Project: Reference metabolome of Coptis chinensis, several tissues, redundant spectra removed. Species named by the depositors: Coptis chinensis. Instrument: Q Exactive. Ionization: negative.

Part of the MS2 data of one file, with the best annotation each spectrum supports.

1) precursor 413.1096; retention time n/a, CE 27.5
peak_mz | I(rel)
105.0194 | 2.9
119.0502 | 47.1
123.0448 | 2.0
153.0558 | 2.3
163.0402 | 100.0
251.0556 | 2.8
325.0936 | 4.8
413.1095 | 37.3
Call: C18H21O11-; most likely C18H22O11 as [M-H]-. No structure assigned. Class: Organooxygen compounds. Estimated probability 1.00.
Peak assignments: 119.0502 C8H7O-; 163.0402 C9H7O3-; 325.0936 C15H17O8- (C3H4O3 lost); 413.1095 C18H21O11- precursor

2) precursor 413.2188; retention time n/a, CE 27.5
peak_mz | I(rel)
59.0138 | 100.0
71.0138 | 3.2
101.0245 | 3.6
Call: C21H33O8-; most likely C21H34O8 as [M-H]-. No structure assigned. Estimated probability 0.98.
Peak assignments: 59.0138 C2H3O2-
Chance of each structure for C21H34O8 [M-H]-: CC(=O)OC1C(OC(C)CCC2C(C)=CC(=O)CC2(C)C)OC(CO)C(O)C1O (in silico) (0.10); other (0.90)

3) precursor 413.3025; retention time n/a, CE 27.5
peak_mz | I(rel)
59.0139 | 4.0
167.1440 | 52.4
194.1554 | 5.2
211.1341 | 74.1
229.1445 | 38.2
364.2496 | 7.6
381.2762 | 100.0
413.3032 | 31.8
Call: The ion is best explained as C22H41N2O5-.
Peak assignments: 59.0139 C2H3O2-; 167.1440 C11H19O-; 194.1554 C12H20NO-; 211.1341 C12H19O3-; 229.1445 C12H21O4- (C10H20N2O lost); 364.2496 C21H34NO4- (CH7NO lost); 381.2762 C21H37N2O4- (CH4O lost); 413.3032 C22H41N2O5- precursor

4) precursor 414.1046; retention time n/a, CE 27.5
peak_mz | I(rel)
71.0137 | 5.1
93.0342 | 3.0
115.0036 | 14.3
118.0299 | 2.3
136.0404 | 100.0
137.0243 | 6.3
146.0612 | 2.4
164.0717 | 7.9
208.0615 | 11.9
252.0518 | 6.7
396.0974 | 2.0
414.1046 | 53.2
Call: C17H20NO11-; most likely C17H21NO11 as [M-H]-. No structure assigned. Class: Carboxylic acids and derivatives. Estimated probability 1.00.
Peak assignments: 71.0137 C3H3O2-; 115.0036 C4H3O4-; 136.0404 C7H6NO2-; 137.0243 C7H5O3-; 164.0717 C9H10NO2-; 208.0615 C10H10NO4-; 252.0518 C11H10NO6- (C6H10O5 lost); 414.1046 C17H20NO11- precursor
Chance of each structure for C17H21NO11 [M-H]-: O=C(O)CC(NC(=O)c1ccccc1OC1OC(CO)C(O)C(O)C1O)C(=O)O (in silico) (0.22); other (0.78)

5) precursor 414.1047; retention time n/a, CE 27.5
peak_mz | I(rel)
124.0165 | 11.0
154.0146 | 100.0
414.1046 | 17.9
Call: C17H20NO11- fits the precursor and fragments; [M-H]- of C17H21NO11. Structure not assigned.
Peak assignments: 124.0165 C6H4O3-•; 154.0146 C6H4NO4-; 414.1046 C17H20NO11- precursor

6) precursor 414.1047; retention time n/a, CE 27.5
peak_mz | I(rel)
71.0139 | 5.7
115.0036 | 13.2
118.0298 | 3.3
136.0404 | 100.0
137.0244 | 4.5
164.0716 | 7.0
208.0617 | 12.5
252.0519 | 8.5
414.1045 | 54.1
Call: C17H20NO11-; most likely C17H21NO11 as [M-H]-. No structure assigned. Class: Carboxylic acids and derivatives. Estimated probability 1.00.
Peak assignments: 71.0139 C3H3O2-; 115.0036 C4H3O4-; 136.0404 C7H6NO2-; 137.0244 C7H5O3-; 164.0716 C9H10NO2-; 208.0617 C10H10NO4-; 252.0519 C11H10NO6- (C6H10O5 lost); 414.1045 C17H20NO11- precursor
Chance of each structure for C17H21NO11 [M-H]-: O=C(O)CC(NC(=O)c1ccccc1OC1OC(CO)C(O)C(O)C1O)C(=O)O (in silico) (0.22); other (0.78)

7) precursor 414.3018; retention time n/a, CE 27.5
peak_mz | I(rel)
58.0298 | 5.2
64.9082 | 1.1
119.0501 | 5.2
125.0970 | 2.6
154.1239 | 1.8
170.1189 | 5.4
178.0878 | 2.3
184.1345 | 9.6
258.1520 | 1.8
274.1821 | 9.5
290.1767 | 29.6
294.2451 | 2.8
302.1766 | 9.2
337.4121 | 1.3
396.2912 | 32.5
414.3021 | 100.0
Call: C26H40NO3-; most likely C26H41NO3 as [M-H]-. No structure assigned. Class: Phenols. Estimated probability 0.99.
Peak assignments: 58.0298 C2H4NO-; 119.0501 C8H7O-; 125.0970 C8H13O-; 154.1239 C9H16NO-; 170.1189 C9H16NO2-; 178.0878 C10H12NO2-; 184.1345 C10H18NO2-; 274.1821 C17H24NO2- (C9H16O lost); 290.1767 C17H24NO3- (C9H16 lost); 294.2451 C18H32NO2- (C8H8O lost); 302.1766 C18H24NO3- (C8H16 lost); 396.2912 C26H38NO2- (H2O lost); 414.3021 C26H40NO3- precursor

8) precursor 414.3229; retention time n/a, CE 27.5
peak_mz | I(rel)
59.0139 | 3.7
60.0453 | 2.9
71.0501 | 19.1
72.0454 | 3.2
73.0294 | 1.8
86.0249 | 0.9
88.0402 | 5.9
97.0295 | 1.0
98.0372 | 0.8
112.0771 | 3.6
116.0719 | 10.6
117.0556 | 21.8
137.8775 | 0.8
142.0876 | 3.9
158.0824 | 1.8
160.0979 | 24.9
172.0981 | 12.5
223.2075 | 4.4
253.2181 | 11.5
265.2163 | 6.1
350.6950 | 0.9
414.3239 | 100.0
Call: Ion formula probably C23H44NO5-. Estimated probability 0.73.
Peak assignments: 59.0139 C2H3O2-; 60.0453 C2H6NO-; 71.0501 C4H7O-; 72.0454 C3H6NO-; 73.0294 C3H5O2-; 88.0402 C3H6NO2-; 97.0295 C5H5O2-; 112.0771 C6H10NO-; 116.0719 C5H10NO2-; 117.0556 C5H9O3-; 142.0876 C7H12NO2-; 158.0824 C7H12NO3-; 160.0979 C7H14NO3-; 172.0981 C8H14NO3-; 223.2075 C15H27O- (C8H17NO4 lost); 253.2181 C16H29O2- (C7H15NO3 lost); 414.3239 C23H44NO5- precursor

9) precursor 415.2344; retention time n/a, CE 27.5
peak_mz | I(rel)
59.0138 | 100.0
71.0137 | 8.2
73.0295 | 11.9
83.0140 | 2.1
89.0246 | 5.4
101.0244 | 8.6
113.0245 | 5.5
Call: C21H35O8-; most likely C21H36O8 as [M-H]-. No structure assigned. Estimated probability 0.95.
Peak assignments: 59.0138 C2H3O2-; 71.0137 C3H3O2-; 73.0295 C3H5O2-; 89.0246 C3H5O3-; 101.0244 C4H5O3-; 113.0245 C5H5O3-

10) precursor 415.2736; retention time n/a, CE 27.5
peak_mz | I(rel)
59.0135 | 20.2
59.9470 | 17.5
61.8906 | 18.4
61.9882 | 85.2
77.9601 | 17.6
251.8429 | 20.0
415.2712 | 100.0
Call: No confident match or formula.

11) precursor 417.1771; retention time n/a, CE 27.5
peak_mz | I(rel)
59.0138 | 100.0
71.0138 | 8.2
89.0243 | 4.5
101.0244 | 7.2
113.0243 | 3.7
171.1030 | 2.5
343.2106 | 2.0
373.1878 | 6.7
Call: Ion formula C19H29O10-; adduct and structure open. Estimated probability 1.00.
Peak assignments: 59.0138 C2H3O2-; 71.0138 C3H3O2-; 89.0243 C3H5O3-; 101.0244 C4H5O3-; 373.1878 C18H29O8- (CO2 lost)

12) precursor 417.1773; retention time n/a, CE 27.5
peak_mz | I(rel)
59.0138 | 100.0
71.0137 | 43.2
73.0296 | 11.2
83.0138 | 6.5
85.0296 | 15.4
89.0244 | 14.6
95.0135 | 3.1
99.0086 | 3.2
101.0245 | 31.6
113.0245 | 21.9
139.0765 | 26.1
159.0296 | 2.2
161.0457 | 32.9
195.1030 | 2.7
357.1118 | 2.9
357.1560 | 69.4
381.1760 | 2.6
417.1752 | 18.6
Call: Ion formula C19H29O10-; adduct and structure open. Estimated probability 1.00.
Peak assignments: 59.0138 C2H3O2-; 71.0137 C3H3O2-; 73.0296 C3H5O2-; 83.0138 C4H3O2-; 85.0296 C4H5O2-; 89.0244 C3H5O3-; 101.0245 C4H5O3-; 113.0245 C5H5O3-; 139.0765 C8H11O2-; 161.0457 C6H9O5-; 357.1560 C17H25O8- (C2H4O2 lost); 417.1752 C19H29O10- precursor

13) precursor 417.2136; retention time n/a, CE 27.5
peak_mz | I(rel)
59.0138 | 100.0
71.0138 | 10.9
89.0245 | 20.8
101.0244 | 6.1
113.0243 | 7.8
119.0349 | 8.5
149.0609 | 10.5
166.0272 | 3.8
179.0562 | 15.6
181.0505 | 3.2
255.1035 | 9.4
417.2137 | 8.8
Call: C20H33O9-; most likely C20H34O9 as [M-H]-. No structure assigned. Estimated probability 0.95.
Peak assignments: 59.0138 C2H3O2-; 71.0138 C3H3O2-; 89.0245 C3H5O3-; 101.0244 C4H5O3-; 113.0243 C5H5O3-; 119.0349 C4H7O4-; 149.0609 C9H9O2-; 179.0562 C6H11O6-; 417.2137 C20H33O9- precursor

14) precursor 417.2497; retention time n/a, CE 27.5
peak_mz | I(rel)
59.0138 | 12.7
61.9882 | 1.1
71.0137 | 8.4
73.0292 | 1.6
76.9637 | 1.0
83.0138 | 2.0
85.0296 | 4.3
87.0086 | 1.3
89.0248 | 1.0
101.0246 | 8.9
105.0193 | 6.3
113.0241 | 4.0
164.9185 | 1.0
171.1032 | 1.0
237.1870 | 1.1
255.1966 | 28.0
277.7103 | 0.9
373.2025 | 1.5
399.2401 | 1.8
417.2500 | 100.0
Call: C21H37O8-; most likely C21H38O8 as [M-H]-. No structure assigned. Estimated probability 0.98.
Peak assignments: 59.0138 C2H3O2-; 71.0137 C3H3O2-; 73.0292 C3H5O2-; 83.0138 C4H3O2-; 85.0296 C4H5O2-; 87.0086 C3H3O3-; 101.0246 C4H5O3-; 105.0193 C3H5O4-; 113.0241 C5H5O3-; 255.1966 C15H27O3- (C6H10O5 lost); 399.2401 C21H35O7- (H2O lost); 417.2500 C21H37O8- precursor

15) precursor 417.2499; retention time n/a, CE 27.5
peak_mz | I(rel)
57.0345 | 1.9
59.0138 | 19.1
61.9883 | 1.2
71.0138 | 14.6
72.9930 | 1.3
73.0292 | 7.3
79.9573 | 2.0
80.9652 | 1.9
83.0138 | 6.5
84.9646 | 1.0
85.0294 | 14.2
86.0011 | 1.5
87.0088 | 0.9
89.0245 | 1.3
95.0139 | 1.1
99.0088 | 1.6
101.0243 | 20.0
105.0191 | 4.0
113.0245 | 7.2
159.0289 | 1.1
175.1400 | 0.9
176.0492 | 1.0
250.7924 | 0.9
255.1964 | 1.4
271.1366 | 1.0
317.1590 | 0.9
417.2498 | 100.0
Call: C21H37O8-; most likely C21H38O8 as [M-H]-. No structure assigned. Class: Prenol lipids. Estimated probability 0.94.
Peak assignments: 57.0345 C3H5O-; 59.0138 C2H3O2-; 71.0138 C3H3O2-; 72.9930 C2HO3-; 73.0292 C3H5O2-; 83.0138 C4H3O2-; 85.0294 C4H5O2-; 87.0088 C3H3O3-; 89.0245 C3H5O3-; 95.0139 C5H3O2-; 99.0088 C4H3O3-; 101.0243 C4H5O3-; 105.0191 C3H5O4-; 113.0245 C5H5O3-; 255.1964 C15H27O3- (C6H10O5 lost); 417.2498 C21H37O8- precursor

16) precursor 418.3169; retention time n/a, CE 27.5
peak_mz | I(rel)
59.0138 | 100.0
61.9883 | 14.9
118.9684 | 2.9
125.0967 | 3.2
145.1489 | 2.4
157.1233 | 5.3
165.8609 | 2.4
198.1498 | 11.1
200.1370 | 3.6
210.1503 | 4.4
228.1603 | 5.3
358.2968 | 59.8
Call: Ion formula C22H44NO6-; adduct and structure open. Estimated probability 0.99.
Peak assignments: 59.0138 C2H3O2-; 157.1233 C9H17O2-; 198.1498 C11H20NO2-; 210.1503 C12H20NO2-; 228.1603 C12H22NO3- (C10H22O3 lost); 358.2968 C20H40NO4- (C2H4O2 lost)

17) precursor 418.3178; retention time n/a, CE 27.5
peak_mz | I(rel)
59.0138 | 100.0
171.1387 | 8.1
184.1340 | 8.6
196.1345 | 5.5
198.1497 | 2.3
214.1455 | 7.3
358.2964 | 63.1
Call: Ion formula C22H44NO6-; adduct and structure open. Estimated probability 0.99.
Peak assignments: 59.0138 C2H3O2-; 171.1387 C10H19O2-; 184.1340 C10H18NO2-; 196.1345 C11H18NO2-; 214.1455 C11H20NO3-; 358.2964 C20H40NO4- (C2H4O2 lost)

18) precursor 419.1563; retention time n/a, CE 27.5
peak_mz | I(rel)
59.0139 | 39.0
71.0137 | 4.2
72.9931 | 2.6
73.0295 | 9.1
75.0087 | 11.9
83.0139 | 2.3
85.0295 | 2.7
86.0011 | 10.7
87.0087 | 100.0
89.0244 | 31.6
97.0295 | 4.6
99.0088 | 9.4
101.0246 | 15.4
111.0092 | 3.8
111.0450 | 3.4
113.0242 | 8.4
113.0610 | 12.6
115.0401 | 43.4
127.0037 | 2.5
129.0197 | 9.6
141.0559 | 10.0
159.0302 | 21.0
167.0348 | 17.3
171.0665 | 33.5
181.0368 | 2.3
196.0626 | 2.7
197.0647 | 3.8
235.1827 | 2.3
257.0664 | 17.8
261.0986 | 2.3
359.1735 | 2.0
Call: Ion formula C18H27O11-; adduct and structure open. Estimated probability 0.98.
Peak assignments: 59.0139 C2H3O2-; 71.0137 C3H3O2-; 73.0295 C3H5O2-; 75.0087 C2H3O3-; 87.0087 C3H3O3-; 89.0244 C3H5O3-; 97.0295 C5H5O2-; 99.0088 C4H3O3-; 101.0246 C4H5O3-; 113.0242 C5H5O3-; 113.0610 C6H9O2-; 115.0401 C5H7O3-; 129.0197 C5H5O4-; 141.0559 C7H9O3-; 159.0302 C6H7O5-; 167.0348 C8H7O4-; 171.0665 C8H11O4-; 257.0664 C11H13O7- (C7H14O4 lost)
